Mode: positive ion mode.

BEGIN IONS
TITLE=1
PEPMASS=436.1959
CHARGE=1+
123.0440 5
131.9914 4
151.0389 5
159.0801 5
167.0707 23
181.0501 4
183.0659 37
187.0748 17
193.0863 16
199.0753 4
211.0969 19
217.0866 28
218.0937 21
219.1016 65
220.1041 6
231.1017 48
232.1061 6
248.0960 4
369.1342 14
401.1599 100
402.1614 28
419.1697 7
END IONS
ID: Ion C22H30NO8+, likely [M+NH4]+ of C22H26O8; structure open. Retention time: 180 s.
Structure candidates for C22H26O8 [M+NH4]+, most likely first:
  syringaresinol, COc1cc(C2OCC3C(c4cc(OC)c(O)c(OC)c4)OCC23)cc(OC)c1O: 23%
  COc1cc2c(c(OC)c1O)C1c3c(cc(OC)c(O)c3OC)OCC(C2)C1CO: 8%
  COc1cc2c(c(OC)c1O)OCC1Cc3cc(OC)c(O)c(OC)c3C2C1CO: 4%
  COc1cc(C2c3cc(OC)c(O)c(OC)c3C(O)C3(C)OC23C)cc(OC)c1O: 3%
  something else: 62%
Annotated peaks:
  123.0440: C7H7O2+
  151.0389: C8H7O3+
  159.0801: C11H11O+
  167.0707: C9H11O3+
  181.0501: C9H9O4+
  183.0659: C9H11O4+
  187.0748: C12H11O2+
  193.0863: C11H13O3+
  211.0969: C11H15O4+
  217.0866: C13H13O3+
  218.0937: C13H14O3+•
  219.1016: C13H15O3+
  231.1017: C14H15O3+
  369.1342: C21H21O6+
  401.1599: C22H25O7+
  419.1697: C22H27O8+

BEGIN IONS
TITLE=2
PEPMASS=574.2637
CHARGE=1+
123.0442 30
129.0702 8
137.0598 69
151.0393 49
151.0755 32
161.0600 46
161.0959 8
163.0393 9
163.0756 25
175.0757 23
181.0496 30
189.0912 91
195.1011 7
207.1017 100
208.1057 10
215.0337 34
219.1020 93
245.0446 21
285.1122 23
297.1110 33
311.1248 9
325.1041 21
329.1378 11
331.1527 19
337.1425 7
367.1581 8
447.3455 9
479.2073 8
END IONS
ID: Ion C30H40NO10+, likely [M+NH4]+ of C30H36O10; structure open. Retention time: 181 s.
Structure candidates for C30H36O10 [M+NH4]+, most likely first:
  COc1cc(C(O)C(CO)Oc2ccc(C3Oc4c(OC)cc(CCCO)cc4C3CO)cc2OC)ccc1O: 19%
  something else: 81%
Annotated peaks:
  123.0442: C7H7O2+
  129.0702: C10H9+
  137.0598: C8H9O2+
  151.0393: C8H7O3+
  151.0755: C9H11O2+
  161.0600: C10H9O2+
  161.0959: C11H13O+
  163.0393: C9H7O3+
  163.0756: C10H11O2+
  175.0757: C11H11O2+
  181.0496: C9H9O4+
  189.0912: C12H13O2+
  195.1011: C11H15O3+
  207.1017: C12H15O3+
  215.0337: C12H7O4+
  219.1020: C13H15O3+
  245.0446: C13H9O5+
  285.1122: C17H17O4+
  297.1110: C18H17O4+
  329.1378: C19H21O5+
  331.1527: C19H23O5+
  337.1425: C21H21O4+
  367.1581: C15H27O10+
  479.2073: C28H31O7+

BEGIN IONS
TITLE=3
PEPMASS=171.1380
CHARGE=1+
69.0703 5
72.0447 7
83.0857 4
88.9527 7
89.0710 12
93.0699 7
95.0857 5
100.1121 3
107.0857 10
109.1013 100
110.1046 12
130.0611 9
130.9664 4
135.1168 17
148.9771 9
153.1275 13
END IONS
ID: Ion C10H19O2+, likely [M+H]+ of C10H18O2; structure open. Retention time: 182 s.
Annotated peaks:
  69.0703: C5H9+
  93.0699: C7H9+
  95.0857: C7H11+
  107.0857: C8H11+
  109.1013: C8H13+
  135.1168: C10H15+
  153.1275: C10H17O+

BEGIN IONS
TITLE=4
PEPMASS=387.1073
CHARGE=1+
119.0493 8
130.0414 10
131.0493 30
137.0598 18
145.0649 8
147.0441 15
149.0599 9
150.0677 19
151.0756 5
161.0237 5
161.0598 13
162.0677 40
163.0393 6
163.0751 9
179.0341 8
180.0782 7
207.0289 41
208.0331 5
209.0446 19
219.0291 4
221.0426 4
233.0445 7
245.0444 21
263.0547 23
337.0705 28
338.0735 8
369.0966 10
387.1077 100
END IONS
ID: Composition C20H19O8+; not identified further. Retention time: 187 s.
Annotated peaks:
  119.0493: C8H7O+
  130.0414: C9H6O+•
  131.0493: C9H7O+
  137.0598: C8H9O2+
  145.0649: C10H9O+
  147.0441: C9H7O2+
  149.0599: C9H9O2+
  150.0677: C9H10O2+•
  151.0756: C9H11O2+
  161.0237: C9H5O3+
  161.0598: C10H9O2+
  162.0677: C10H10O2+•
  163.0393: C9H7O3+
  163.0751: C10H11O2+
  179.0341: C9H7O4+
  180.0782: C10H12O3+•
  207.0289: C10H7O5+
  209.0446: C10H9O5+
  219.0291: C11H7O5+
  233.0445: C12H9O5+
  245.0444: C13H9O5+
  263.0547: C13H11O6+
  337.0705: C19H13O6+
  369.0966: C20H17O7+
  387.1077: C20H19O8+ precursor

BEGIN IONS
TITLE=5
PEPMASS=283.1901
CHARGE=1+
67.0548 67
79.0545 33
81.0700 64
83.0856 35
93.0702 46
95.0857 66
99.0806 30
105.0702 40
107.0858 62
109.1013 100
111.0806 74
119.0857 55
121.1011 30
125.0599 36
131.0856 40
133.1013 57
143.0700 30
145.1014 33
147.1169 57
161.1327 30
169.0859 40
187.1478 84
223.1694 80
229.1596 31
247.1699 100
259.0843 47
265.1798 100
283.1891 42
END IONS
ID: Composition C16H27O4+; not identified further. Retention time: 189 s.
Annotated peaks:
  67.0548: C5H7+
  79.0545: C6H7+
  81.0700: C6H9+
  83.0856: C6H11+
  93.0702: C7H9+
  95.0857: C7H11+
  99.0806: C6H11O+
  105.0702: C8H9+
  107.0858: C8H11+
  109.1013: C8H13+
  111.0806: C7H11O+
  119.0857: C9H11+
  121.1011: C9H13+
  125.0599: C7H9O2+
  131.0856: C10H11+
  133.1013: C10H13+
  143.0700: C7H11O3+
  145.1014: C11H13+
  147.1169: C11H15+
  161.1327: C12H17+
  169.0859: C9H13O3+
  187.1478: C14H19+
  223.1694: C14H23O2+
  229.1596: C16H21O+
  247.1699: C16H23O2+
  265.1798: C16H25O3+
  283.1891: C16H27O4+ precursor

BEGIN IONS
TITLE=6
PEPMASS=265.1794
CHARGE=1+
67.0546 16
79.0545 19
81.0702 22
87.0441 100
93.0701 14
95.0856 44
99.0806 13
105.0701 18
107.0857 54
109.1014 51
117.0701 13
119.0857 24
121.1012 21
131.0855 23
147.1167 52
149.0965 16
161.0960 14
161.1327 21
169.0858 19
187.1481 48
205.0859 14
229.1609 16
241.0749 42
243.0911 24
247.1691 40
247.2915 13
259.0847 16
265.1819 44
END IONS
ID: Composition C16H25O3+; not identified further. Retention time: 189 s.
Annotated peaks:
  67.0546: C5H7+
  79.0545: C6H7+
  81.0702: C6H9+
  87.0441: C4H7O2+
  93.0701: C7H9+
  95.0856: C7H11+
  99.0806: C6H11O+
  105.0701: C8H9+
  107.0857: C8H11+
  109.1014: C8H13+
  117.0701: C9H9+
  119.0857: C9H11+
  121.1012: C9H13+
  131.0855: C10H11+
  147.1167: C11H15+
  149.0965: C10H13O+
  161.0960: C11H13O+
  161.1327: C12H17+
  169.0858: C9H13O3+
  187.1481: C14H19+
  247.1691: C16H23O2+
  265.1819: C16H25O3+ precursor

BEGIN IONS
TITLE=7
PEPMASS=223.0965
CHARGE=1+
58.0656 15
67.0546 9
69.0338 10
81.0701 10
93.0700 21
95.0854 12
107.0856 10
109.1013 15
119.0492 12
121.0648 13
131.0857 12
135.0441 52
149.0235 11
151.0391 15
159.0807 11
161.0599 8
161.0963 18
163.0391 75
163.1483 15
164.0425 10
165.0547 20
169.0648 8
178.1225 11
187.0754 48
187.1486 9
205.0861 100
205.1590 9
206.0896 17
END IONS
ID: Ion C12H15O4+, likely [M+H]+ of C12H14O4; structure open. Retention time: 189 s.
Annotated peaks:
  67.0546: C5H7+
  69.0338: C4H5O+
  81.0701: C6H9+
  93.0700: C7H9+
  95.0854: C7H11+
  107.0856: C8H11+
  109.1013: C8H13+
  119.0492: C8H7O+
  121.0648: C8H9O+
  131.0857: C10H11+
  135.0441: C8H7O2+
  149.0235: C8H5O3+
  151.0391: C8H7O3+
  159.0807: C11H11O+
  161.0599: C10H9O2+
  161.0963: C11H13O+
  163.0391: C9H7O3+
  165.0547: C9H9O3+
  169.0648: C12H9O+
  187.0754: C12H11O2+
  205.0861: C12H13O3+

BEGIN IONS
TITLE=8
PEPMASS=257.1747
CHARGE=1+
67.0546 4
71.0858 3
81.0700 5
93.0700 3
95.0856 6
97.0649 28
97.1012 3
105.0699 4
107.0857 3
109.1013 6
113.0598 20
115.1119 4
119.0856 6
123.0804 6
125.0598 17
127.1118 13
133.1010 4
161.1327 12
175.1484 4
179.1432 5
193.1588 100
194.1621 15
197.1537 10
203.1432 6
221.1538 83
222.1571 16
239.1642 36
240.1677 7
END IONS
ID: Composition C14H25O4+; not identified further. Retention time: 192 s.
Annotated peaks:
  67.0546: C5H7+
  81.0700: C6H9+
  95.0856: C7H11+
  97.0649: C6H9O+
  109.1013: C8H13+
  113.0598: C6H9O2+
  115.1119: C7H15O+
  119.0856: C9H11+
  123.0804: C8H11O+
  125.0598: C7H9O2+
  127.1118: C8H15O+
  133.1010: C10H13+
  161.1327: C12H17+
  179.1432: C12H19O+
  193.1588: C13H21O+
  197.1537: C12H21O2+
  203.1432: C14H19O+
  221.1538: C14H21O2+
  239.1642: C14H23O3+

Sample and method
Organism: Mus musculus
Mass spectrometer: Q Exactive
Preparation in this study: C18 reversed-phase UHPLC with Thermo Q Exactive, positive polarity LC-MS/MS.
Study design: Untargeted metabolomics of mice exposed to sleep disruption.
Treatment: sleep disruption (group not specified)
Strain: C57BL/6N
Method: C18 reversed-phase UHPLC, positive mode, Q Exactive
Project: ONR MouseStudy
Tags: Sleep disruption
Accession: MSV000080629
